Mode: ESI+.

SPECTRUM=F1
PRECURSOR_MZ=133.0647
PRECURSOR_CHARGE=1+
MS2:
    53.039 : 13
    79.054 : 215 [C6H7+ (loss of C3H2O)]
    81.070 : 13
    91.054 : 22
    103.054 : 70 [C8H7+ (loss of CH2O)]
    105.070 : 577 [C8H9+ (loss of CO)]
    106.073 : 27
    109.065 : 12
    123.080 : 190
    133.065 : 999 [C9H9O+ precursor]
//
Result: Composition C9H9O+; not identified further. Likely class: Benzene and substituted derivatives. Observed at 4.2 min.

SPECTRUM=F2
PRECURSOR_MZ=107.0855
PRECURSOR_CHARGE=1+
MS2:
    65.039 : 112 [C5H5+ (loss of C3H6)]
    67.055 : 49 [C5H7+ (loss of C3H4)]
    79.054 : 130 [C6H7+ (loss of C2H4)]
    91.054 : 860 [C7H7+ (loss of CH4)]
    92.057 : 30
    105.070 : 407
    107.086 : 999 [C8H11+ precursor]
//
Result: Composition C8H11+; not identified further. Observed at 4.2 min.

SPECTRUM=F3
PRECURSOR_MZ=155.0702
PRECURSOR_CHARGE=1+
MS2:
    65.039 : 27 [C5H5+ (loss of C3H6O3)]
    67.055 : 70 [C5H7+ (loss of C3H4O3)]
    71.049 : 77
    72.937 : 81
    81.034 : 39
    90.948 : 28
    95.049 : 999 [C6H7O+ (loss of C2H4O2)]
    96.052 : 32
    96.057 : 28
    97.028 : 66 [C5H5O2+ (loss of C3H6O)]
    97.065 : 96
    112.052 : 44
    113.964 : 159
    123.044 : 46 [C7H7O2+ (loss of CH4O)]
    125.060 : 69
    127.075 : 197 [C7H11O2+ (loss of CO)]
    131.974 : 67
    155.070 : 353 [C8H11O3+ precursor]
//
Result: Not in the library, but it fragments like 3,4-Dimethoxy-5-hydroxybenzaldehyde (COc1cc(C=O)cc(O)c1OC) offset by -27.9949 = -CO. (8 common, 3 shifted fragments) Likely C8H10O3, observed as [M+H]+. Treat the relationship as a lead only. Observed at 4.2 min.

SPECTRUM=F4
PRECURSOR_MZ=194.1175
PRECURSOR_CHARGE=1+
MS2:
    58.066 : 214 [C3H8N+]
    71.952 : 15
    79.054 : 13
    81.070 : 14
    93.070 : 14
    107.049 : 32 [C7H7O+ (loss of C4H9NO)]
    133.101 : 16
    135.044 : 650 [C8H7O2+ (loss of C3H9N)]
    135.117 : 13
    147.116 : 14
    194.118 : 999 [C11H16NO2+ precursor]
//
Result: Composition C11H16NO2+; not identified further. Observed at 4.2 min.
Chance of each structure for C11H16NO2 [M]+: (4-carboxyphenyl)methyl-trimethylazanium, C[N+](C)(C)Cc1ccc(C(=O)O)cc1, p=0.30 | other, p=0.70

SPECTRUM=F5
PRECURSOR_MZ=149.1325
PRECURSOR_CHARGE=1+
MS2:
    53.039 : 16
    55.055 : 44 [C4H7+ (loss of C7H10)]
    67.055 : 95 [C5H7+ (loss of C6H10)]
    69.070 : 121 [C5H9+ (loss of C6H8)]
    79.054 : 129 [C6H7+ (loss of C5H10)]
    81.070 : 274 [C6H9+ (loss of C5H8)]
    83.086 : 12
    91.054 : 57 [C7H7+ (loss of C4H10)]
    93.070 : 559 [C7H9+ (loss of C4H8)]
    94.073 : 13
    95.085 : 44 [C7H11+ (loss of C4H6)]
    105.034 : 50
    107.086 : 517 [C8H11+ (loss of C3H6)]
    121.028 : 52
    121.065 : 43
    121.101 : 291 [C9H13+ (loss of C2H4)]
    122.019 : 57
    149.133 : 999 [C11H17+ precursor]
//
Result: Composition C11H17+; not identified further. Observed at 4.3 min.

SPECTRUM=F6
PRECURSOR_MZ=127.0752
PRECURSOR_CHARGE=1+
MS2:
    53.039 : 61 [C4H5+ (loss of C3H6O2)]
    55.018 : 22 [C3H3O+ (loss of C4H8O)]
    57.034 : 12
    65.039 : 20 [C5H5+ (loss of C2H6O2)]
    67.055 : 75 [C5H7+ (loss of C2H4O2)]
    69.034 : 34 [C4H5O+ (loss of C3H6O)]
    71.049 : 41 [C4H7O+ (loss of C3H4O)]
    81.034 : 166 [C5H5O+ (loss of C2H6O)]
    81.070 : 14
    82.041 : 14
    84.960 : 78
    85.028 : 29 [C4H5O2+ (loss of C3H6)]
    85.963 : 16
    95.049 : 492 [C6H7O+ (loss of CH4O)]
    96.052 : 14
    96.057 : 11
    97.028 : 15
    97.065 : 129 [C6H9O+ (loss of CH2O)]
    99.044 : 35 [C5H7O2+ (loss of C2H4)]
    109.028 : 41
    112.052 : 32
    127.075 : 999 [C7H11O2+ precursor]
//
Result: Likely formula C7H10O2 ([M+H]+, ion C7H11O2+). Observed at 4.3 min.

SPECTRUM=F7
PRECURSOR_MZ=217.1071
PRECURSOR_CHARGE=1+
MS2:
    55.055 : 38
    59.050 : 999 [C3H7O+]
    77.944 : 50
    81.034 : 364 [C5H5O+]
    83.086 : 54 [C6H11+]
    85.028 : 44 [C4H5O2+]
    85.065 : 101 [C5H9O+]
    97.065 : 56 [C6H9O+]
    99.044 : 77 [C5H7O2+]
    109.029 : 121 [C6H5O2+]
    111.044 : 85 [C6H7O2+]
    113.059 : 186 [C6H9O2+]
    122.144 : 51
    141.055 : 408 [C7H9O3+ (loss of C3H8O2)]
    141.064 : 55
    159.066 : 218 [C7H11O4+ (loss of C3H6O)]
    159.117 : 100
    170.190 : 230
    171.194 : 55
    185.081 : 68 [C9H13O4+ (loss of CH4O)]
    189.055 : 83
    217.105 : 341 [C10H17O5+ precursor]
//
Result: Composition C10H17O5+; not identified further. Observed at 4.3 min.

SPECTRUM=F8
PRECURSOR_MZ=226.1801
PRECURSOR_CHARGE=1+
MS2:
    55.055 : 116 [C4H7+]
    57.070 : 103 [C4H9+]
    67.055 : 118 [C5H7+]
    69.070 : 131 [C5H9+]
    81.070 : 309 [C6H9+]
    83.086 : 324 [C6H11+]
    93.070 : 142 [C7H9+]
    95.085 : 280 [C7H11+]
    97.065 : 101 [C6H9O+]
    97.101 : 202 [C7H13+]
    107.086 : 220 [C8H11+]
    111.080 : 91 [C7H11O+]
    114.091 : 78 [C6H12NO+]
    121.101 : 222 [C9H13+]
    124.112 : 90 [C8H14N+]
    163.148 : 351 [C12H19+ (loss of CH5NO2)]
    173.133 : 110
    180.175 : 835 [C12H22N+ (loss of CH2O2)]
    181.159 : 136 [C12H21O+ (loss of CH3NO)]
    198.185 : 107
    208.169 : 86
    226.180 : 999 [C13H24NO2+ precursor]
//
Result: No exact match. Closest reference: FA 13:1;O2 ([M+H-H2O]+ 227.1642), shifted by -0.9840 (+HN -O). 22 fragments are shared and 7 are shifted. Ion formula C13H24NO2+. Suggests O replaced by NH (such as acid to amide). The link is tentative. Observed at 4.3 min.

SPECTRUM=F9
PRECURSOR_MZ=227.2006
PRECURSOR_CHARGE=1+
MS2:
    55.055 : 205 [C4H7+]
    57.034 : 46 [C3H5O+]
    57.070 : 59 [C4H9+]
    60.035 : 56
    67.055 : 194 [C5H7+]
    69.070 : 330 [C5H9+]
    71.049 : 404 [C4H7O+]
    81.070 : 453 [C6H9+]
    83.086 : 341 [C6H11+]
    93.070 : 265 [C7H9+]
    95.085 : 327 [C7H11+]
    97.065 : 322 [C6H9O+]
    97.101 : 277 [C7H13+]
    107.086 : 119 [C8H11+]
    109.101 : 253 [C8H13+]
    121.101 : 250 [C9H13+]
    125.096 : 105 [C8H13O+]
    147.078 : 63
    149.132 : 112 [C11H17+ (loss of C3H10O2)]
    206.220 : 66
    227.201 : 999 [C14H27O2+ precursor]
//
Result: Composition C14H27O2+; not identified further. Observed at 4.4 min.

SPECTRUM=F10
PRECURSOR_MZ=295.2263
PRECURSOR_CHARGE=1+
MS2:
    55.018 : 261 [C3H3O+]
    67.055 : 360 [C5H7+]
    69.070 : 291 [C5H9+]
    71.086 : 326 [C5H11+]
    81.070 : 569 [C6H9+]
    83.086 : 379 [C6H11+]
    93.070 : 425 [C7H9+]
    95.086 : 358 [C7H11+]
    97.065 : 277 [C6H9O+]
    99.080 : 252 [C6H11O+]
    105.070 : 315 [C8H9+]
    107.086 : 313 [C8H11+]
    109.101 : 335 [C8H13+]
    111.080 : 677 [C7H11O+]
    121.101 : 270 [C9H13+]
    133.101 : 278 [C10H13+]
    135.117 : 252 [C10H15+]
    147.117 : 401 [C11H15+]
    151.112 : 304 [C10H15O+]
    165.128 : 438 [C11H17O+]
    277.216 : 999 [C18H29O2+ (loss of H2O)]
    295.227 : 697 [C18H31O3+ precursor]
//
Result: Composition C18H31O3+; not identified further. Observed at 4.4 min.

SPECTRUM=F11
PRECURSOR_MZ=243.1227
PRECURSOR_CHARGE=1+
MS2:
    55.018 : 55 [C3H3O+]
    59.050 : 953 [C3H7O+]
    71.049 : 57 [C4H7O+]
    73.029 : 337 [C3H5O2+]
    79.869 : 54
    80.054 : 131
    81.034 : 89 [C5H5O+]
    82.095 : 52
    85.029 : 55 [C4H5O2+]
    89.060 : 86 [C4H9O2+]
    97.065 : 62 [C6H9O+]
    103.076 : 305 [C5H11O2+]
    109.029 : 238 [C6H5O2+]
    127.039 : 95 [C6H7O3+]
    133.086 : 83 [C6H13O3+]
    141.055 : 305 [C7H9O3+]
    185.082 : 308 [C9H13O4+ (loss of C3H6O)]
    222.281 : 60
    243.122 : 999 [C12H19O5+ precursor]
//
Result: Composition C12H19O5+; not identified further. Observed at 4.4 min.

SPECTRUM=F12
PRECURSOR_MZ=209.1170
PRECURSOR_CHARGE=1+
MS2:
    53.039 : 42 [C4H5+]
    57.034 : 46 [C3H5O+]
    81.070 : 106 [C6H9+]
    91.054 : 64 [C7H7+]
    93.070 : 416 [C7H9+]
    95.049 : 81 [C6H7O+]
    95.085 : 85 [C7H11+]
    97.065 : 65 [C6H9O+]
    103.054 : 69 [C8H7+]
    107.086 : 83 [C8H11+]
    119.085 : 52 [C9H11+ (loss of C3H6O3)]
    121.065 : 999 [C8H9O+ (loss of C4H8O2)]
    121.101 : 53 [C9H13+ (loss of C3H4O3)]
    131.085 : 51 [C10H11+ (loss of C2H6O3)]
    135.117 : 82 [C10H15+ (loss of C2H2O3)]
    149.060 : 78 [C9H9O2+ (loss of C3H8O)]
    149.096 : 47 [C10H13O+ (loss of C2H4O2)]
    149.133 : 189
    153.091 : 48 [C9H13O2+ (loss of C3H4O)]
    177.054 : 73
    186.964 : 57
    209.117 : 83 [C12H17O3+ precursor]
//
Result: Composition C12H17O3+; not identified further. Observed at 4.4 min.

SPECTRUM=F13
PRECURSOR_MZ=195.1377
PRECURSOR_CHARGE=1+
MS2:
    67.055 : 534 [C5H7+]
    69.070 : 171 [C5H9+]
    79.054 : 294 [C6H7+]
    81.034 : 157 [C5H5O+]
    81.070 : 999 [C6H9+]
    83.086 : 152 [C6H11+]
    91.054 : 299 [C7H7+]
    93.070 : 802 [C7H9+]
    95.086 : 508 [C7H11+]
    97.065 : 140 [C6H9O+ (loss of C6H10O)]
    107.086 : 310 [C8H11+ (loss of C4H8O2)]
    113.963 : 161
    117.070 : 184 [C9H9+ (loss of C3H10O2)]
    121.101 : 146 [C9H13+ (loss of C3H6O2)]
    131.085 : 152 [C10H11+ (loss of C2H8O2)]
    133.101 : 407 [C10H13+ (loss of C2H6O2)]
    135.044 : 232
    135.117 : 721 [C10H15+ (loss of C2H4O2)]
    149.132 : 356 [C11H17+ (loss of CH2O2)]
    159.117 : 305 [C12H15+ (loss of 2 H2O)]
    177.127 : 289 [C12H17O+ (loss of H2O)]
    195.138 : 581 [C12H19O2+ precursor]
//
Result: Composition C12H19O2+; not identified further. Observed at 4.4 min.

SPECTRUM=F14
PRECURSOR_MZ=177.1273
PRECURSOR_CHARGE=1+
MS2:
    67.055 : 75 [C5H7+]
    69.034 : 54 [C4H5O+]
    79.054 : 90 [C6H7+ (loss of C6H10O)]
    81.034 : 61 [C5H5O+ (loss of C7H12)]
    81.070 : 136 [C6H9+ (loss of C6H8O)]
    85.029 : 116
    89.060 : 73
    91.054 : 92 [C7H7+ (loss of C5H10O)]
    93.070 : 206 [C7H9+ (loss of C5H8O)]
    95.086 : 45 [C7H11+ (loss of C5H6O)]
    105.070 : 53 [C8H9+ (loss of C4H8O)]
    107.085 : 121 [C8H11+ (loss of C4H6O)]
    109.028 : 83
    117.070 : 103 [C9H9+ (loss of C3H8O)]
    119.086 : 45 [C9H11+ (loss of C3H6O)]
    121.101 : 80 [C9H13+ (loss of C3H4O)]
    131.086 : 110 [C10H11+ (loss of C2H6O)]
    133.101 : 181 [C10H13+ (loss of C2H4O)]
    135.117 : 95 [C10H15+ (loss of C2H2O)]
    149.132 : 116 [C11H17+ (loss of CO)]
    159.117 : 264 [C12H15+ (loss of H2O)]
    177.127 : 999 [C12H17O+ precursor]
//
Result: Composition C12H17O+; not identified further. Observed at 4.4 min.

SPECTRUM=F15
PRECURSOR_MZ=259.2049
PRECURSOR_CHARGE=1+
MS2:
    69.070 : 68 [C5H9+]
    71.086 : 75 [C5H11+]
    81.070 : 174 [C6H9+]
    91.054 : 79 [C7H7+]
    95.085 : 74 [C7H11+]
    99.080 : 78 [C6H11O+]
    105.070 : 244 [C8H9+]
    117.070 : 185 [C9H9+]
    131.085 : 79 [C10H11+]
    133.101 : 95 [C10H13+]
    143.086 : 226 [C11H11+]
    145.101 : 240 [C11H13+]
    147.117 : 301 [C11H15+]
    157.102 : 67 [C12H13+]
    161.133 : 261 [C12H17+ (loss of C6H10O)]
    171.117 : 101 [C13H15+ (loss of C5H12O)]
    173.133 : 259 [C13H17+ (loss of C5H10O)]
    185.133 : 204 [C14H17+ (loss of C4H10O)]
    189.128 : 77 [C13H17O+ (loss of C5H10)]
    199.147 : 77 [C15H19+ (loss of C3H8O)]
    241.195 : 385 [C18H25+ (loss of H2O)]
    259.205 : 999 [C18H27O+ precursor]
//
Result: Composition C18H27O+; not identified further. Likely class: Fatty Acyls. Observed at 4.4 min.

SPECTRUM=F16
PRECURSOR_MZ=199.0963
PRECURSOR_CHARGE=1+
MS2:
    59.050 : 884 [C3H7O+]
    67.055 : 37 [C5H7+]
    74.097 : 101
    81.034 : 127 [C5H5O+]
    91.054 : 43 [C7H7+]
    95.049 : 112 [C6H7O+]
    97.029 : 38 [C5H5O2+]
    97.065 : 42 [C6H9O+]
    100.075 : 53
    109.028 : 240 [C6H5O2+ (loss of C4H10O2)]
    113.060 : 69 [C6H9O2+ (loss of C4H6O2)]
    125.060 : 74 [C7H9O2+ (loss of C3H6O2)]
    139.039 : 38 [C7H7O3+ (loss of C3H8O)]
    140.047 : 124 [C7H8O3+•]
    141.055 : 799 [C7H9O3+ (loss of C3H6O)]
    142.058 : 32
    199.096 : 999 [C10H15O4+ precursor]
//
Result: Composition C10H15O4+; not identified further. Observed at 4.4 min.

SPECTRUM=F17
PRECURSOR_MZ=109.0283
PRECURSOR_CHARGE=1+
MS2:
    53.039 : 174 [C4H5+ (loss of C2O2)]
    55.018 : 143 [C3H3O+ (loss of C3H2O)]
    67.055 : 30
    81.034 : 999 [C5H5O+ (loss of CO)]
    82.037 : 25
    87.004 : 44
    109.028 : 774 [C6H5O2+ precursor]
//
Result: Composition C6H5O2+; not identified further. Observed at 4.5 min.

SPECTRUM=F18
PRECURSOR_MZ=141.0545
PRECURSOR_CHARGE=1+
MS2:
    53.039 : 150 [C4H5+ (loss of C3H4O3)]
    55.018 : 73
    55.055 : 60
    67.055 : 23 [C5H7+ (loss of C2H2O3)]
    71.049 : 156 [C4H7O+ (loss of C3H2O2)]
    72.937 : 29
    74.097 : 50
    81.034 : 632 [C5H5O+ (loss of C2H4O2)]
    83.013 : 48 [C4H3O2+ (loss of C3H6O)]
    83.049 : 35
    85.065 : 108 [C5H9O+ (loss of C2O2)]
    90.948 : 25
    95.049 : 75 [C6H7O+ (loss of CH2O2)]
    98.036 : 38
    99.044 : 38 [C5H7O2+ (loss of C2H2O)]
    109.028 : 999 [C6H5O2+ (loss of CH4O)]
    110.031 : 37
    111.044 : 96
    113.060 : 446 [C6H9O2+ (loss of CO)]
    113.964 : 40
    141.055 : 599 [C7H9O3+ precursor]
//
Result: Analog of Phloroglucinol (Oc1cc(O)cc(O)c1); mass difference +14.0157, +CH2. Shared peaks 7, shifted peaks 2. Ion C7H9O3+, neutral C7H8O3. Treat the relationship as a lead only. Observed at 4.6 min.

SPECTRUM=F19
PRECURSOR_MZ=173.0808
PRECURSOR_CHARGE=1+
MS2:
    53.039 : 173 [C4H5+]
    59.050 : 153 [C3H7O+]
    71.049 : 379 [C4H7O+]
    75.044 : 173 [C3H7O2+ (loss of C5H6O2)]
    81.034 : 999 [C5H5O+ (loss of C3H8O3)]
    85.065 : 284 [C5H9O+ (loss of C3H4O3)]
    87.044 : 153 [C4H7O2+ (loss of C4H6O2)]
    95.049 : 821 [C6H7O+ (loss of C2H6O3)]
    97.028 : 310 [C5H5O2+ (loss of C3H8O2)]
    97.065 : 146 [C6H9O+ (loss of C2H4O3)]
    98.036 : 106
    99.044 : 394 [C5H7O2+ (loss of C3H6O2)]
    109.029 : 226 [C6H5O2+ (loss of C2H8O2)]
    111.044 : 304 [C6H7O2+ (loss of C2H6O2)]
    113.060 : 850 [C6H9O2+ (loss of C2H4O2)]
    115.039 : 178 [C5H7O3+ (loss of C3H6O)]
    122.019 : 138
    127.075 : 501 [C7H11O2+ (loss of CH2O2)]
    141.055 : 415 [C7H9O3+ (loss of CH4O)]
    149.940 : 143
    150.014 : 289
    173.082 : 378 [C8H13O4+ precursor]
//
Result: Composition C8H13O4+; not identified further. Observed at 4.6 min.

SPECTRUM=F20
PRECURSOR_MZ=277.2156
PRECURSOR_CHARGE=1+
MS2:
    67.055 : 186 [C5H7+]
    69.070 : 61 [C5H9+]
    79.055 : 75 [C6H7+]
    81.070 : 218 [C6H9+]
    93.070 : 280 [C7H9+]
    95.086 : 212 [C7H11+]
    105.070 : 93 [C8H9+]
    107.086 : 341 [C8H11+]
    109.101 : 205 [C8H13+]
    111.080 : 116 [C7H11O+]
    119.086 : 63 [C9H11+]
    121.101 : 297 [C9H13+]
    123.117 : 61 [C9H15+]
    133.101 : 124 [C10H13+]
    135.117 : 233 [C10H15+]
    145.101 : 62 [C11H13+]
    147.117 : 112 [C11H15+]
    149.096 : 80 [C10H13O+]
    159.117 : 99 [C12H15+]
    163.148 : 92 [C12H19+]
    259.206 : 227 [C18H27O+ (loss of H2O)]
    277.216 : 999 [C18H29O2+ precursor]
//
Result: Composition C18H29O2+; not identified further. Observed at 4.6 min.

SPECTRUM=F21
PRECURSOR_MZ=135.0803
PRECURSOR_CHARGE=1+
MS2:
    79.054 : 253 [C6H7+ (loss of C3H4O)]
    91.054 : 156 [C7H7+ (loss of C2H4O)]
    93.070 : 143 [C7H9+ (loss of C2H2O)]
    105.070 : 120 [C8H9+ (loss of CH2O)]
    107.049 : 147 [C7H7O+ (loss of C2H4)]
    107.086 : 999 [C8H11+ (loss of CO)]
    108.089 : 57
    109.065 : 24
    109.076 : 23
    135.080 : 255 [C9H11O+ precursor]
//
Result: Composition C9H11O+; not identified further. Observed at 4.6 min.

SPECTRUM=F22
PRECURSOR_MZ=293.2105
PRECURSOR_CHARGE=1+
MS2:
    55.055 : 114 [C4H7+]
    67.055 : 109 [C5H7+]
    71.086 : 73 [C5H11+]
    79.054 : 77 [C6H7+]
    81.070 : 103 [C6H9+]
    83.085 : 98 [C6H11+]
    93.070 : 83 [C7H9+]
    95.049 : 427 [C6H7O+]
    95.085 : 93 [C7H11+]
    97.101 : 85 [C7H13+]
    99.080 : 82 [C6H11O+]
    107.086 : 74 [C8H11+]
    109.101 : 89 [C8H13+]
    121.101 : 92 [C9H13+]
    145.101 : 85 [C11H13+]
    149.096 : 139 [C10H13O+]
    151.112 : 146 [C10H15O+]
    163.112 : 274 [C11H15O+]
    165.128 : 108 [C11H17O+]
    223.133 : 129 [C13H19O3+ (loss of C5H10)]
    275.200 : 243 [C18H27O2+ (loss of H2O)]
    293.211 : 999 [C18H29O3+ precursor]
//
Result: Composition C18H29O3+; not identified further. Observed at 4.7 min.

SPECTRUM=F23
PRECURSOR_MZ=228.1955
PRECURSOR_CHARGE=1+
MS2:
    55.055 : 107 [C4H7+]
    59.050 : 126 [C3H7O+]
    67.055 : 344 [C5H7+]
    69.070 : 262 [C5H9+]
    81.033 : 90 [C5H5O+]
    81.070 : 528 [C6H9+]
    83.086 : 639 [C6H11+]
    93.070 : 113 [C7H9+]
    95.086 : 999 [C7H11+]
    97.101 : 354 [C7H13+]
    109.101 : 596 [C8H13+]
    111.080 : 80 [C7H11O+]
    111.117 : 91 [C8H15+]
    119.086 : 250 [C9H11+]
    133.101 : 287 [C10H13+ (loss of C3H13NO2)]
    137.095 : 97
    141.055 : 242
    147.116 : 141 [C11H15+ (loss of C2H11NO2)]
    175.148 : 607 [C13H19+ (loss of 2 H2O + NH3)]
    193.159 : 145 [C13H21O+ (loss of H2O + NH3)]
    210.185 : 254 [C13H24NO+ (loss of H2O)]
    228.196 : 91 [C13H26NO2+ precursor]
//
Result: Composition C13H26NO2+; not identified further. Observed at 4.7 min.

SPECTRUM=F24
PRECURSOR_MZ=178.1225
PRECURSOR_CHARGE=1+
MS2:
    58.066 : 93 [C3H8N+]
    79.054 : 42 [C6H7+ (loss of C5H9NO)]
    81.034 : 42 [C5H5O+ (loss of C6H11N)]
    81.070 : 38 [C6H9+ (loss of C5H7NO)]
    85.029 : 158
    88.021 : 54
    91.054 : 102 [C7H7+ (loss of C4H9NO)]
    93.070 : 54 [C7H9+ (loss of C4H7NO)]
    95.086 : 123 [C7H11+ (loss of C4H5NO)]
    105.070 : 50 [C8H9+ (loss of C3H7NO)]
    107.086 : 112 [C8H11+ (loss of C3H5NO)]
    109.028 : 101
    109.101 : 38 [C8H13+ (loss of C3H3NO)]
    119.049 : 246 [C8H7O+ (loss of C3H9N)]
    119.085 : 47 [C9H11+ (loss of C2H5NO)]
    121.101 : 165 [C9H13+ (loss of C2H3NO)]
    136.112 : 85 [C9H14N+ (loss of C2H2O)]
    137.096 : 43 [C9H13O+ (loss of C2H3N)]
    147.044 : 38
    155.975 : 83
    172.953 : 56
    178.122 : 999 [C11H16NO+ precursor]
//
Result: Composition C11H16NO+; not identified further. Observed at 4.7 min.
Chance of each structure for C11H16NO [M]+: (2-formylphenyl)methyl-trimethylazanium, C[N+](C)(C)Cc1ccccc1C=O, p=0.21 | trimethyl(phenacyl)azanium, C[N+](C)(C)CC(=O)c1ccccc1, p=0.16 | (4-formylphenyl)methyl-trimethylazanium, C[N+](C)(C)Cc1ccc(C=O)cc1, p=0.11 | (3-formylphenyl)methyl-trimethylazanium, C[N+](C)(C)Cc1cccc(C=O)c1, p=0.08 | other, p=0.44

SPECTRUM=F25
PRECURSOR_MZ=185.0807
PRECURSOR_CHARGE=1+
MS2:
    53.039 : 77 [C4H5+]
    59.050 : 851 [C3H7O+]
    71.049 : 39 [C4H7O+]
    73.029 : 310 [C3H5O2+]
    81.034 : 545 [C5H5O+]
    83.049 : 83 [C5H7O+]
    84.960 : 296
    85.065 : 40 [C5H9O+]
    95.049 : 189 [C6H7O+ (loss of C3H6O3)]
    97.028 : 410 [C5H5O2+ (loss of C4H8O2)]
    99.044 : 150 [C5H7O2+ (loss of C4H6O2)]
    102.970 : 92
    109.028 : 577 [C6H5O2+ (loss of C3H8O2)]
    111.044 : 231 [C6H7O2+ (loss of C3H6O2)]
    113.060 : 143 [C6H9O2+ (loss of C3H4O2)]
    125.060 : 238 [C7H9O2+ (loss of C2H4O2)]
    127.039 : 682 [C6H7O3+ (loss of C3H6O)]
    141.055 : 98 [C7H9O3+ (loss of C2H4O)]
    153.055 : 125 [C8H9O3+ (loss of CH4O)]
    155.070 : 210 [C8H11O3+ (loss of CH2O)]
    162.007 : 97
    185.081 : 999 [C9H13O4+ precursor]
//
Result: Composition C9H13O4+; not identified further. Observed at 4.7 min.

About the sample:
Source: Homo sapiens
Mass spectrometer: Q Exactive
Extract: 80% methanol
Time: 12:00 h
Material: saliva
Project: SEED - Saliva Dataset
Tags: saliva, human, SEED
